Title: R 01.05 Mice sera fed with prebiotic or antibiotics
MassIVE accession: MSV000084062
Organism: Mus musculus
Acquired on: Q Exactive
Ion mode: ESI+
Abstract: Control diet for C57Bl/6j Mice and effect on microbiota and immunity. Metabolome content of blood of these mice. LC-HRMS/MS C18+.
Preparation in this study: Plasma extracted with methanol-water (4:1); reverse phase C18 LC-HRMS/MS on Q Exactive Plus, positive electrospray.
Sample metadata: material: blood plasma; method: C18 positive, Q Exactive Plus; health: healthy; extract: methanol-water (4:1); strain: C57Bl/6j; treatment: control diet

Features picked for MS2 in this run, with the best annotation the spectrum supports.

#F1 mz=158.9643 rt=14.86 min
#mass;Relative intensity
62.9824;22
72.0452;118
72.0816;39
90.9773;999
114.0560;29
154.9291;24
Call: Unknown.

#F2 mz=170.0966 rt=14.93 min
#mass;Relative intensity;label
55.0551;16;C4H7+ loss of C8H5N
65.0394;13;C5H5+ loss of C7H7N
72.0451;52;
89.0716;38;
92.0501;190;C6H6N+ loss of C6H6
93.0579;213;C6H7N+•
128.9511;21;
153.0692;9;
170.0966;999;precursor
Call: Ion formula C12H12N+; adduct and structure open. Likely class: Benzene and substituted derivatives. Confidence 1.00.

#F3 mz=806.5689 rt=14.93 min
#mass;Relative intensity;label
56.0502;23;
60.0816;199;C3H10N+
71.0736;52;
86.0971;681;C5H12N+
98.9847;39;
104.1076;35;
125.0001;305;C2H6O4P+
125.0597;22;
146.9825;23;
184.0736;999;C5H15NO4P+
257.2759;25;
308.8718;20;
479.0846;23;
806.5572;148;
Call: [M+H]+ of PC 38:6, C46H80NO8P. Confidence 0.99.

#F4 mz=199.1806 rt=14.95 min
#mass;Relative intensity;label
55.0551;42;C4H7+ loss of C7H16N2O
72.0451;62;C3H6NO+ loss of C8H17N
74.0972;999;C4H12N+ loss of C7H11NO
83.0862;62;C6H11+ loss of C5H12N2O
90.9773;148;
100.0762;215;C5H10NO+ loss of C6H13N
199.1807;243;precursor
Call: Ion C11H23N2O+, likely [M+H]+ of C11H22N2O; structure open. Confidence 0.95.
Structure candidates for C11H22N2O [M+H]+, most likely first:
- 3-cyclohexyl-1,1-diethylurea, CCN(CC)C(=O)NC1CCCCC1 (0.20)
- not listed (0.80)

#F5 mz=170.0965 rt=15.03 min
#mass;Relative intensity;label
55.9352;10;
65.0393;24;C5H5+ loss of C7H7N
69.0707;14;
72.0451;42;
89.0715;41;
92.0501;172;C6H6N+ loss of C6H6
93.0579;225;C6H7N+•
128.9509;14;
153.0699;11;C12H9+ loss of NH3
166.0182;10;
170.0965;999;precursor
Call: Ion formula C12H12N+; adduct and structure open. Confidence 1.00.

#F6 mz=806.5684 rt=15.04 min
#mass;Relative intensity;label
56.0503;43;C3H6N+
60.0816;240;C3H10N+
71.0738;90;
86.0971;777;C5H12N+
98.9847;53;H4O4P+
104.1075;39;
125.0002;387;C2H6O4P+
146.9821;29;
183.9539;21;
184.0735;999;C5H15NO4P+
261.9492;23;
806.5682;108;precursor
Call: [M+H]+ of PC 38:6, C46H80NO8P. Confidence 0.92.

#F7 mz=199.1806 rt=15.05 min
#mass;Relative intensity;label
55.0551;40;
72.0452;60;C3H6NO+ loss of C8H17N
74.0972;999;C4H12N+ loss of C7H11NO
83.0862;71;C6H11+ loss of C5H12N2O
90.9773;156;
100.0763;218;C5H10NO+ loss of C6H13N
158.1538;25;
199.1806;278;precursor
Call: Ion C11H23N2O+, likely [M+H]+ of C11H22N2O; structure open. Likely class: Organic carbonic acids and derivatives. Confidence 0.95.
Structure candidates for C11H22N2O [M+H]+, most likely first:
- 3-cyclohexyl-1,1-diethylurea, CCN(CC)C(=O)NC1CCCCC1 (0.20)
- not listed (0.80)

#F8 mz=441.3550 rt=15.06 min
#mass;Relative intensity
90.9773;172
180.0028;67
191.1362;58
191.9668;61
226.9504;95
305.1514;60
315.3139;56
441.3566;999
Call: Unassigned.

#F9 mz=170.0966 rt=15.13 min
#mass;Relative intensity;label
55.0551;13;C4H7+ loss of C8H5N
65.0395;16;C5H5+ loss of C7H7N
69.0705;16;
72.0452;35;
89.0715;38;
92.0501;136;C6H6N+ loss of C6H6
93.0579;211;C6H7N+•
128.9516;14;
134.1654;12;
152.8593;10;
170.0966;999;precursor
Call: Ion formula C12H12N+; adduct and structure open. Likely class: Benzene and substituted derivatives. Confidence 1.00.

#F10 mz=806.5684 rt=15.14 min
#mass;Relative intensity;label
60.0817;159;C3H10N+
69.0697;36;
71.0737;65;
81.0707;27;
86.0971;580;C5H12N+
98.9844;43;H4O4P+
104.1076;31;
125.0001;311;C2H6O4P+
143.9451;20;
184.0735;999;C5H15NO4P+
233.8138;26;
384.8311;24;
673.6929;27;
806.5671;112;precursor
Call: Level 3: PC 38:6 | C46H80NO8P | [M+H]+.

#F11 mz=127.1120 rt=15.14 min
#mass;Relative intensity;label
55.0550;47;C4H7+ loss of C4H8O
57.0343;999;C3H5O+ loss of C5H10
82.9919;46;
93.9855;49;
127.1122;118;precursor
Call: Ion C8H15O+, likely [M+H]+ of C8H14O; structure open. Confidence 0.91.
Structure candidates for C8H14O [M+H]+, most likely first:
- 2-ethyl-2-hexenal, CCCC=C(C=O)CC (0.26)
- not listed (0.74)

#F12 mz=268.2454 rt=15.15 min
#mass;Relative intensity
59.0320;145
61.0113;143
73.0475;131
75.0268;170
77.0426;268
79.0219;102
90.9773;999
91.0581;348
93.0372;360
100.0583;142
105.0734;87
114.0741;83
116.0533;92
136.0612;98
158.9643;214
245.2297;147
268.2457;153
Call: Unassigned.

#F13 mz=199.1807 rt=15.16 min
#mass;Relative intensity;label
55.0550;42;C4H7+ loss of C7H16N2O
72.0452;62;C3H6NO+ loss of C8H17N
74.0972;999;C4H12N+ loss of C7H11NO
83.0862;71;C6H11+ loss of C5H12N2O
90.9773;148;
100.0763;187;C5H10NO+ loss of C6H13N
199.1805;256;precursor
Call: Ion C11H23N2O+, likely [M+H]+ of C11H22N2O; structure open. Likely class: Organic carbonic acids and derivatives. Confidence 0.95.
Structure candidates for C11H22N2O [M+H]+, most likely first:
- 3-cyclohexyl-1,1-diethylurea, CCN(CC)C(=O)NC1CCCCC1 (0.20)
- not listed (0.80)

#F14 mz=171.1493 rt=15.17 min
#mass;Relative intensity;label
55.0551;252;C4H7+ loss of C5H12N2O
72.0452;961;C3H6NO+ loss of C6H13N
83.0862;203;C6H11+ loss of C3H8N2O
89.0716;950;C3H9N2O+ loss of C6H10
171.1493;999;precursor
Call: Ion C9H19N2O+, likely [M+H]+ of C9H18N2O; structure open. Confidence 0.90.
Structure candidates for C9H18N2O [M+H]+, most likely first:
- 3-Cyclohexyl-1,1-dimethylurea, CN(C)C(=O)NC1CCCCC1 (0.28)
- not listed (0.72)

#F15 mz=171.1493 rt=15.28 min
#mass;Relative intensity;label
55.0551;191;C4H7+ loss of C5H12N2O
72.0452;969;C3H6NO+ loss of C6H13N
83.0862;197;C6H11+ loss of C3H8N2O
89.0716;952;C3H9N2O+ loss of C6H10
130.1595;27;
171.1493;999;precursor
Call: Ion C9H19N2O+, likely [M+H]+ of C9H18N2O; structure open. Confidence 0.90.
Structure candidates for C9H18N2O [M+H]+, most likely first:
- 3-Cyclohexyl-1,1-dimethylurea, CN(C)C(=O)NC1CCCCC1 (0.28)
- not listed (0.72)

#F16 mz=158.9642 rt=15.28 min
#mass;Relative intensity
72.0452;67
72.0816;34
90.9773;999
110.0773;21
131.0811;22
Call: No confident match or formula.

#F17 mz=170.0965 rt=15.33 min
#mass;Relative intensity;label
55.0549;18;C4H7+ loss of C8H5N
60.0452;12;
65.0393;21;C5H5+ loss of C7H7N
72.0450;39;
89.0716;26;
92.0501;155;C6H6N+ loss of C6H6
93.0579;214;C6H7N+•
136.8228;12;
170.0965;999;precursor
Call: Ion formula C12H12N+; adduct and structure open. Likely class: Benzene and substituted derivatives. Confidence 1.00.

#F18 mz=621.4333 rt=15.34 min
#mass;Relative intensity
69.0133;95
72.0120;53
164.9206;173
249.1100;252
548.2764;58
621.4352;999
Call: No annotation.
